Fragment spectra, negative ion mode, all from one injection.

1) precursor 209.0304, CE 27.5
57.0345 [11] <C3H5O- loss of C3H4O7>
59.0138 [12] <C2H3O2- acetate or sugar cross-ring ion>
71.0139 [25] <C3H3O2- loss of C3H6O6>
72.9931 [5] <C2HO3- loss of C4H8O5>
75.0088 [4] <C2H3O3- loss of C4H6O5>
84.0218 [3]
85.0296 [100] <C4H5O2- loss of C2H4O6>
87.0088 [2] <C3H3O3- loss of C3H6O5>
89.0246 [9] <C3H5O3- loss of C3H4O5>
103.0035 [3] <C3H3O4- loss of C3H6O4>
115.0039 [2] <C4H3O4- loss of C2H6O4>
121.0297 [16]
129.0197 [4] <C5H5O4- loss of CH4O4>
133.0145 [9] <C4H5O5- (piece *C(O)C(O)C(O)C(=O)O)>
147.0302 [7] <C5H7O5- loss of CH2O3>
191.0200 [14] <C6H7O7- loss of H2O>
209.0300 [16] <C6H9O8- precursor>
Call: Neutral formula C6H10O8 ([M-H]-); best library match Mucic acid, SMILES OC(C(=O)O)C(O)C(O)C(O)C(=O)O.

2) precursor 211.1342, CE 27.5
85.0043 [4]
95.0140 [3] <C5H3O2- loss of C7H16O>
123.0090 [1]
141.8683 [3]
149.9522 [2]
151.0406 [2]
167.1078 [4] <C10H15O2- loss of C2H4O>
167.1437 [2] <C11H19O- loss of CO2>
183.1390 [13] <C11H19O2- loss of CO>
193.1240 [4] <C12H17O2- loss of H2O>
211.1342 [100] <C12H19O3- precursor>
Call: Composition C12H19O3-; not identified further. Confidence 1.00.

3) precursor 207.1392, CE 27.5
59.0139 [48] <C2H3O2- loss of C11H16>
63.0238 [4] <C5H3- loss of C8H16O2>
71.0139 [4] <C3H3O2- loss of C10H16>
83.0144 [3] <C4H3O2- loss of C9H16>
91.0191 [5]
97.0660 [6] <C6H9O- loss of C7H10O>
99.0453 [30] <C5H7O2- loss of C8H12>
107.0141 [8]
151.0039 [11]
151.0403 [3]
156.9409 [3]
163.0033 [4]
163.1118 [4]
163.1487 [4] <C12H19- loss of CO2>
165.0748 [3]
177.0191 [6]
178.9994 [4]
189.1286 [8] <C13H17O- loss of H2O>
192.0061 [3]
192.0424 [6]
207.1392 [100] <C13H19O2- precursor>
Call: Composition C13H19O2-; not identified further. Confidence 0.99.

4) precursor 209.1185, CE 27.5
57.0344 [1]
59.0138 [1] <C2H3O2- loss of C10H14O>
65.0032 [1]
71.0074 [1]
71.0139 [1] <C3H3O2- loss of C9H14O>
80.0269 [3] <C5H4O-•>
81.0346 [2] <C5H5O- loss of C7H12O2>
83.0503 [10] <C5H7O- loss of C7H10O2>
85.0296 [5] <C4H5O2- loss of C8H12O>
89.0243 [1]
91.0191 [1]
92.9983 [2]
93.0348 [1]
94.0299 [1]
95.0137 [1]
95.0502 [1] <C6H7O- loss of C6H10O2>
109.0659 [1]
121.0297 [24] <C7H5O2- loss of C5H12O>
121.0665 [1]
124.0404 [1]
125.0609 [1]
135.0820 [1] <C9H11O- loss of C3H6O2>
136.0170 [1]
136.9880 [1]
151.0402 [1] <C8H7O3- loss of C4H10>
163.1129 [8] <C11H15O- loss of CH2O2>
164.9833 [2]
165.0559 [1]
165.0921 [1] <C10H13O2- loss of C2H4O>
165.1285 [5] <C11H17O- loss of CO2>
179.0353 [5]
181.1237 [2] <C11H17O2- loss of CO>
191.0195 [1]
191.1084 [2] <C12H15O2- loss of H2O>
194.0586 [5]
209.1185 [100] <C12H17O3- precursor>
Call: Composition C12H17O3-; not identified further. Confidence 1.00.

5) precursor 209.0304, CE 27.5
57.0345 [14] <C3H5O- loss of C3H4O7>
59.0138 [15] <C2H3O2- acetate or sugar cross-ring ion>
71.0138 [27] <C3H3O2- loss of C3H6O6>
72.9931 [7] <C2HO3- loss of C4H8O5>
75.0089 [5] <C2H3O3- loss of C4H6O5>
84.0216 [3]
85.0296 [100] <C4H5O2- loss of C2H4O6>
87.0088 [3] <C3H3O3- loss of C3H6O5>
89.0244 [9] <C3H5O3- loss of C3H4O5>
129.0194 [5] <C5H5O4- loss of CH4O4>
133.0146 [9] <C4H5O5- (piece *C(O)C(O)C(O)C(=O)O)>
147.0301 [7] <C5H7O5- loss of CH2O3>
191.0196 [15] <C6H7O7- loss of H2O>
209.0305 [17] <C6H9O8- precursor>
Call: [M-H]-, C6H10O8, O=C(O)C(O)C(O)C(O)C(O)C(=O)O, Mucic acid [level 2].

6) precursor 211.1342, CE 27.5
57.0344 [2] <C3H5O- loss of C9H14O2>
59.0139 [6] <C2H3O2- loss of C10H16O>
60.9929 [1] <CHO3- loss of C11H18>
65.0031 [1] <C4HO- loss of C8H18O2>
69.0346 [2] <C4H5O- loss of C8H14O2>
71.0503 [2] <C4H7O- loss of C8H12O2>
81.0345 [1] <C5H5O- loss of C7H14O2>
83.0501 [1] <C5H7O- loss of C7H12O2>
95.0138 [1] <C5H3O2- loss of C7H16O>
95.0502 [1] <C6H7O- loss of C6H12O2>
97.0661 [4] <C6H9O- loss of C6H10O2>
99.0815 [3] <C6H11O- loss of C6H8O2>
109.0295 [1] <C6H5O2- loss of C6H14O>
109.0660 [2] <C7H9O- loss of C5H10O2>
114.9265 [1]
136.0163 [1]
139.1134 [1] <C9H15O- loss of C3H4O2>
149.1334 [2] <C11H17- loss of CH2O3>
151.0038 [2]
164.9831 [1]
165.1289 [3] <C11H17O- loss of CH2O2>
167.1086 [1] <C10H15O2- loss of C2H4O>
167.1439 [6] <C11H19O- loss of CO2>
193.1234 [6] <C12H17O2- loss of H2O>
211.1341 [100] <C12H19O3- precursor>
Call: Composition C12H19O3-; not identified further. Confidence 1.00.

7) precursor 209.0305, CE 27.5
55.0189 [3] <C3H3O- loss of C3H6O7>
57.0346 [13] <C3H5O- loss of C3H4O7>
59.0139 [14] <C2H3O2- acetate or sugar cross-ring ion>
71.0139 [28] <C3H3O2- loss of C3H6O6>
72.9931 [7] <C2HO3- loss of C4H8O5>
75.0089 [4] <C2H3O3- loss of C4H6O5>
83.0141 [3] <C4H3O2- loss of C2H6O6>
84.0219 [4]
85.0296 [100] <C4H5O2- loss of C2H4O6>
87.0089 [8] <C3H3O3- loss of C3H6O5>
89.0246 [9] <C3H5O3- loss of C3H4O5>
103.0040 [2] <C3H3O4- loss of C3H6O4>
111.0091 [2]
118.9422 [3]
129.0197 [14] <C5H5O4- loss of CH4O4>
131.0828 [2]
133.0145 [9] <C4H5O5- (piece *C(O)C(O)C(O)C(=O)O)>
142.9987 [5]
147.0305 [5] <C5H7O5- loss of CH2O3>
159.0301 [2]
191.0201 [20] <C6H7O7- loss of H2O>
191.0557 [4]
209.0305 [19] <C6H9O8- precursor>
Call: Putatively Mucic acid (C6H10O8, [M-H]-): O=C(O)C(O)C(O)C(O)C(O)C(=O)O. (Organic oxygen compounds > Organooxygen compounds).

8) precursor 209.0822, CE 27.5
59.0138 [3]
65.0032 [4] <C4HO- loss of C7H12O3>
81.0347 [18] <C5H5O- loss of C6H8O3>
83.0140 [2]
99.0818 [2]
101.0610 [2]
107.0140 [2]
121.0297 [36] <C7H5O2- loss of C4H8O2>
123.0819 [10] <C8H11O- loss of C3H2O3>
125.0246 [7] <C6H5O3- loss of C5H8O>
125.0610 [14] <C7H9O2- loss of C4H4O2>
136.0534 [2]
147.0819 [2]
151.0045 [3]
165.0922 [71] <C10H13O2- loss of CO2>
166.0959 [3]
191.0715 [3] <C11H11O3- loss of H2O>
209.0821 [100] <C11H13O4- precursor>
Call: Composition C11H13O4-; not identified further. Class: Organooxygen compounds. Confidence 1.00.

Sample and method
Study organism: Persicaria chinensis
Mass spectrometer: Q Exactive
Project: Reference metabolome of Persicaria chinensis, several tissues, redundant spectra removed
